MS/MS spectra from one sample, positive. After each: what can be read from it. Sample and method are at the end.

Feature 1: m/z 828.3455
Small peaks: 151.076 [C9H11O2+]	107.050 [C7H7O+]	327.122	168.074	235.096	233.081	247.098 [C14H15O4+]	145.064	149.060 [C9H9O2+]	131.050 [C9H7O+]	115.055 [C9H7+]	91.055 [C7H7+]	103.055 [C8H7+]. Mid-size peaks: 181.050 [C9H9O4+]	417.155 [C32H19N+•]	566.214	191.071 [C11H11O3+]	173.061 [C11H9O2+]	416.145 [C32H18N+]	133.029 [C8H5O2+]	137.060 [C8H9O2+]	205.086 [C12H13O3+]	418.159. Big peaks: 167.071 [C9H11O3+]	565.208.
Composition C42H54NO16+; not identified further. Elutes at 15.6 min.

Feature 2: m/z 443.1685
Small peaks: 117.092 [C6H13O2+]	426.315	60.053	73.029 [C3H5O2+]	165.092 [C10H13O2+]	93.071 [C7H9+]	67.055 [C5H7+]	234.179	105.070 [C8H9+]	118.095	84.081	175.134 [C9H19O3+]	176.138	339.206	195.804	185.043 [C6H10NaO5+]	114.100	59.015	52.917. Mid-size peaks: 59.050 [C3H7O+]. Big peaks: 443.170 [precursor].
Likely formula C22H28O8 ([M+Na]+, ion C22H28NaO8+). Class: Stilbenes. Another ion of the same compound would help confirm this. Elutes at 15.7 min.

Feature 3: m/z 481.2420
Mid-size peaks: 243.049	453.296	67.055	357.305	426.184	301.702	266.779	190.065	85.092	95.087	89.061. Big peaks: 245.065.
Unassigned. Elutes at 15.8 min.

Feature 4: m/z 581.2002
Small peaks: 355.113	340.088. Mid-size peaks: 354.108 [C18H19NaO6+•]. Big peaks: 581.200 [precursor]	339.085 [C17H16NaO6+].
Likely formula C29H34O11 ([M+Na]+, ion C29H34NaO11+). Elutes at 16.0 min.

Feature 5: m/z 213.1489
Small peaks: 195.114. Mid-size peaks: 213.149 [precursor]	83.086 [C6H11+]	107.086 [C8H11+]	149.133 [C11H17+ (CH2O2 + H2O lost)]	195.139 [C12H19O2+ (H2O lost)]	97.102 [C7H13+]	71.050 [C4H7O+]	79.055 [C6H7+]	95.086 [C7H11+]	69.071 [C5H9+]	135.117 [C10H15+ (C2H6O3 lost)]	91.055 [C7H7+]	125.097 [C8H13O+ (C4H8O2 lost)]	55.055 [C4H7+]	133.102 [C10H13+ (C2H8O3 lost)]	121.102 [C9H13+ (C3H8O3 lost)]	159.117 [C12H15+ (3 H2O lost)]	109.102 [C8H13+]	131.086 [C10H11+ (C2H10O3 lost)]	177.128 [C12H17O+ (2 H2O lost)]	117.070 [C9H9+ (C3H12O3 lost)]	83.050 [C5H7O+]. Big peaks: 81.071 [C6H9+]	67.055 [C5H7+]	93.071 [C7H9+]	88.076	97.066 [C6H9O+].
Composition C12H21O3+; not identified further. Elutes at 16.1 min.

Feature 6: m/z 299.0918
Small peaks: 185.060 [C12H9O2+]	227.071 [C14H11O3+ (C3H4O2 lost)]	211.075	284.069	67.055 [C5H7+]. Mid-size peaks: 213.055 [C13H9O3+ (C4H6O2 lost)]	257.080	242.059 [C14H10O4+•]	214.063 [C13H10O3+•]	178.058	239.071 [C15H11O3+ (C2H4O2 lost)]	253.049	241.050 [C14H9O4+ (C3H6O lost)]	177.055 [C10H9O3+]	130.939	299.092 [precursor]	283.176	272.100	105.070 [C8H9+]	131.050 [C9H7O+]	187.002	146.032	145.029 [C9H5O2+]	89.060	132.053. Big peaks: 256.074 [C15H12O4+•]	271.097 [C16H15O4+ (CO lost)]	285.076 [C16H13O5+ (CH2 lost)].
Composition C17H15O5+; not identified further. Elutes at 16.3 min.

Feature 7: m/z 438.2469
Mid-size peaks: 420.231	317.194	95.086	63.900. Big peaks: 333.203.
No confident match or formula. Elutes at 16.4 min.

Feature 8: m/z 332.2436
Small peaks: 95.086 [C7H11+]	81.071 [C6H9+]	74.061 [C3H8NO+]	107.050 [C7H7O+]	69.071 [C5H9+]	109.102 [C8H13+]	93.071 [C7H9+]	97.066 [C6H9O+]	167.070 [C9H11O3+]	121.101 [C9H13+]	67.055 [C5H7+]	279.232	55.055 [C4H7+]. Mid-size peaks: 60.045 [C2H6NO+]	314.234 [C17H32NO4+ (H2O lost)]	98.985	135.003	88.040 [C3H6NO2+]. Big peaks: 106.051 [C3H8NO3+].
Likely formula C17H33NO5 ([M+H]+, ion C17H34NO5+). Elutes at 16.5 min.

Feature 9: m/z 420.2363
Small peaks: 402.226 [C21H33NNaO5+ (H2O lost)]	265.086	237.091	358.237 [C20H33NNaO3+ (CH2O3 lost)]	333.204	151.040 [C8H7O3+]	106.050 [C3H8NO3+]	403.153	167.071 [C9H11O3+]	403.228	255.103	387.120	316.195	359.240	151.076 [C9H11O2+]	109.101 [C8H13+]	213.913	155.042	90.116	71.949	90.009	69.071 [C5H9+]. Mid-size peaks: 315.194 [C18H28NaO3+]	137.060 [C8H9O2+]	402.147. Big peaks: 420.236 [precursor].
Likely formula C21H35NO6 ([M+Na]+, ion C21H35NNaO6+). Elutes at 16.5 min.

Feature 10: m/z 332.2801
Small peaks: 95.086 [C7H11+]	315.273	60.045 [C2H6NO+]	109.102 [C8H13+]	243.066	226.064	269.081	318.107	227.071	213.092	177.055	317.104	289.107	279.195	315.195	269.210. Mid-size peaks: 106.050 [C3H8NO3+]	301.108	241.087	332.280 [precursor]	98.985	135.003	273.113	121.101 [C9H13+]	314.237. Big peaks: 106.087 [C4H12NO2+]	314.270	88.076 [C4H10NO+].
Composition C18H38NO4+; not identified further. Elutes at 16.7 min.

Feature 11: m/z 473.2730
Small peaks: 312.222	185.043 [C6H10NaO5+]	293.211 [C16H30NaO3+]	140.962	108.119	102.102	71.997. Mid-size peaks: 311.220 [C16H32NaO4+]	203.054 [C6H12NaO6+]. Big peaks: 473.274 [precursor].
Likely formula C22H42O9 ([M+Na]+, ion C22H42NaO9+). Elutes at 17.2 min.

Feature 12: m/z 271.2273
Small peaks: 192.139	137.133 [C10H17+]	147.117 [C11H15+]	119.086 [C9H11+]	57.071 [C4H9+]	125.133 [C9H17+]	105.070 [C8H9+]	191.866	133.065	254.213	133.076	112.076	107.086 [C8H11+]	187.977	93.070 [C7H9+]	110.105	85.000. Mid-size peaks: 109.102 [C8H13+]	69.071 [C5H9+]	67.055 [C5H7+]	83.086 [C6H11+]	207.211 [C15H27+ (CH2O2 + H2O lost)]	123.117 [C9H15+]	111.117 [C8H15+]	225.223 [C15H29O+ (CH2O2 lost)]	97.102 [C7H13+]. Big peaks: 95.086 [C7H11+]	81.071 [C6H9+].
Likely formula C16H30O3 ([M+H]+, ion C16H31O3+). Elutes at 17.2 min.

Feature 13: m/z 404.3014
Small peaks: 56.050 [C3H6N+]	386.231	69.071 [C5H9+]	83.086 [C6H11+]	109.102 [C8H13+]	81.071 [C6H9+]. Mid-size peaks: 368.280	102.056 [C4H8NO2+]	369.284	386.290	95.086 [C7H11+]. Big peaks: 120.066 [C4H10NO3+]	74.061 [C3H8NO+].
Likely formula C21H41NO6 ([M+H]+, ion C21H42NO6+). Elutes at 17.2 min.

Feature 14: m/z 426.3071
Small peaks: 59.050 [C3H7O+]. Mid-size peaks: 409.281 [C20H41O8+ (NH3 lost)]. Big peaks: 101.060 [C5H9O2+].
Likely formula C20H40O8 ([M+NH4]+, ion C20H44NO8+). Elutes at 17.6 min.
Ranked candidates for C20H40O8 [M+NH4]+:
CC(=O)OCC(C)OCC(C)OCC(C)OCC(C)OCC(C)OCC(C)O (in silico) (11%)
CC(=O)OC(C)COC(C)COC(C)COC(C)COC(C)COC(C)CO (in silico) (3%)
not listed (86%)

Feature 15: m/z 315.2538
Small peaks: 83.086 [C6H11+]	261.221	149.133 [C11H17+]	57.071 [C4H9+]	105.070 [C8H9+]	187.133	135.117 [C10H15+]	137.133 [C10H17+]	71.050 [C4H7O+]. Mid-size peaks: 71.086 [C5H11+]	109.102 [C8H13+]	99.081 [C6H11O+]	113.097 [C7H13O+]	85.102 [C6H13+]	69.071 [C5H9+]	147.117 [C11H15+]	91.055 [C7H7+]	280.236	133.102 [C10H13+]	121.102 [C9H13+]	93.071 [C7H9+]	123.118 [C9H15+]	119.086 [C9H11+]	107.086 [C8H11+]. Big peaks: 279.233 [C18H31O2+ (2 H2O lost)]	95.086 [C7H11+]	81.071 [C6H9+]	67.055 [C5H7+].
Composition C18H35O4+; not identified further. Class: Fatty Acyls. Elutes at 17.7 min.

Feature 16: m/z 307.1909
Small peaks: 85.065 [C5H9O+]	135.081 [C9H11O+]	205.123 [C13H17O2+]	157.101 [C12H13+]	131.086 [C10H11+]. Mid-size peaks: 307.191 [precursor]	81.034 [C5H5O+]	95.050 [C6H7O+]	113.060 [C6H9O2+]	121.065 [C8H9O+]	93.071 [C7H9+]	233.154 [C15H21O2+ (C3H6O2 lost)]	91.055 [C7H7+]	236.137	95.086 [C7H11+]	57.034 [C3H5O+]	175.112 [C12H15O+]	217.123 [C14H17O2+ (C4H10O2 lost)]	119.086 [C9H11+]	67.055 [C5H7+]	290.184	81.071 [C6H9+]	105.070 [C8H9+]	220.178. Big peaks: 107.050 [C7H7O+]	235.133 [C14H19O3+ (C4H8O lost)]	289.181 [C18H25O3+ (H2O lost)]	165.092 [C10H13O2+].
Composition C18H27O4+; not identified further. Elutes at 17.8 min.

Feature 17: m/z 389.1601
Small peaks: 150.068	389.162 [precursor]	124.053	161.061 [C10H9O2+]. Mid-size peaks: 151.039	133.066 [C9H9O+]	165.092 [C10H13O2+]	118.042 [C8H6O+•]	194.090	105.071 [C8H9+]. Big peaks: 193.087 [C11H13O3+].
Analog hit: 2-(4-Allyl-2,6-dimethoxyphenoxy)-1-(3,4,5-trimethoxyphenyl)-1-propanol | C=CCc1cc(OC)c(OC(C)C(O)c2cc(OC)c(OC)c(OC)c2)c(OC)c1 | [M+H]+ | delta -30.0470 | -C2H6. Ion C21H25O7+, neutral C21H24O7. The link is tentative. Elutes at 18.0 min.

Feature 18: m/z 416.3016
Small peaks: 93.071	398.293 [C22H40NO5+ (H2O lost)]	81.070 [C6H9+]	67.055 [C5H7+]	79.055	109.102 [C8H13+]	100.881	89.061	367.185	299.085	105.020	181.050	90.977	71.086 [C5H11+]	85.023. Mid-size peaks: 102.056 [C4H8NO2+]	380.280	88.076	95.086 [C7H11+]	56.050 [C3H6N+]. Big peaks: 120.066 [C4H10NO3+]	74.061 [C3H8NO+].
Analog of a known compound (CCCCCCCCCCCCCCCC(=O)NC(CCO)C(=O)O); mass difference +58.0055, +C2H2O2. So [M+H]+ of C22H41NO6. Treat the relationship as a lead only. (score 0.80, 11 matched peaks). Elutes at 18.0 min.

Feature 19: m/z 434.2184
Small peaks: 165.092 [C10H13O2+]	118.042	105.070 [C8H9+]	357.136 [C20H21O6+ (C3H11NO lost)]. Mid-size peaks: 389.160	151.040 [C8H7O3+]	194.090	133.065 [C9H9O+]. Big peaks: 193.087 [C11H13O3+].
Likely formula C23H28O7 ([M+NH4]+, ion C23H32NO7+). Elutes at 18.0 min.
Ranked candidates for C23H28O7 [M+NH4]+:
C=CCc1cc(OC)c(OC(C)C(OC(C)=O)c2ccc(O)c(OC)c2)c(OC)c1 (6%)
C=CCc1cc(OC)c(OC(C)C(=O)c2cc(OC)c(OC)c(OC)c2)c(OC)c1 (4%)
not listed (90%)

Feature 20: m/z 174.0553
Small peaks: 88.022	128.108	130.033	81.034 [C5H5O+ (C5H3NO lost)]	132.082	119.086	146.082	91.055 [C7H7+ (C3HNO2 lost)]	105.070	87.045	130.065 [C9H8N+ (CO2 lost)]	59.050. Mid-size peaks: 132.045 [C8H6NO+ (C2H2O lost)]	98.985	108.045 [C6H6NO+ (C4H2O lost)]	118.066 [C8H8N+ (C2O2 lost)]	80.050	126.056	128.071	128.050 [C9H6N+ (CH2O2 lost)]	68.050	147.064	110.061. Big peaks: 146.060 [C9H8NO+ (CO lost)]	174.055 [precursor].
Composition C10H8NO2+; not identified further. Elutes at 18.2 min.

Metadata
Sample origin: Cyrtopodium glutiniferum
Acquired on: Q Exactive Plus
Preparation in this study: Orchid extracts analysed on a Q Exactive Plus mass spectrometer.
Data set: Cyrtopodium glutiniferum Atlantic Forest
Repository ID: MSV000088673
